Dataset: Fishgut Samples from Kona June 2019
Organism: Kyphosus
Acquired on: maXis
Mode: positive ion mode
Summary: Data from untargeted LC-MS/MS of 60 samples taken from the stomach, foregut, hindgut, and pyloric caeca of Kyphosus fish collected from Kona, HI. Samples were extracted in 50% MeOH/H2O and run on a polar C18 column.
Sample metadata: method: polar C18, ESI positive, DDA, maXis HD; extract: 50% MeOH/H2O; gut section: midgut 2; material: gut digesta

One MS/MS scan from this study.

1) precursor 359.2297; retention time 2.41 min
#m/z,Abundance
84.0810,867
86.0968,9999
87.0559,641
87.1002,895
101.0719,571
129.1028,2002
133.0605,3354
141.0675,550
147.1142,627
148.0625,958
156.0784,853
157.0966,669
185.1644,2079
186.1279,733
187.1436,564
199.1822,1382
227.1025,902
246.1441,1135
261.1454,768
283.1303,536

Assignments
1 (359.2297): Ion C16H31N4O5+, likely [M+H]+ of C16H30N4O5; structure open. Likely class: Polypeptides. Confidence 0.92.
Peak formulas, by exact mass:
- 261.1454 = C11H21N2O5+ (loss of C5H10N2)
- 227.1025 = C10H15N2O4+
- 199.1822 = C11H23N2O+
- 186.1279 = C13H16N+
- 147.1142 = C6H15N2O2+
- 133.0605 = C4H9N2O3+
- 129.1028 = C6H13N2O+
- 101.0719 = C4H9N2O+
- 87.0559 = C3H7N2O+
- 86.0968 = C5H12N+
- 84.0810 = C5H10N+
Candidates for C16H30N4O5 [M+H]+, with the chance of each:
- 0.10 Ile-Leu-Asn, CCC(C)C(N)C(=O)NC(CC(C)C)C(=O)NC(CC(N)=O)C(=O)O
- 0.06 Leu-Leu-Asn, CC(C)CC(N)C(=O)NC(CC(C)C)C(=O)NC(CC(N)=O)C(=O)O
- 0.05 Leu-Ile-Asn, CCC(C)C(NC(=O)C(N)CC(C)C)C(=O)NC(CC(N)=O)C(=O)O
- 0.05 Ile-Ile-Asn, CCC(C)C(N)C(=O)NC(C(=O)NC(CC(N)=O)C(=O)O)C(C)CC
- 0.74 not listed
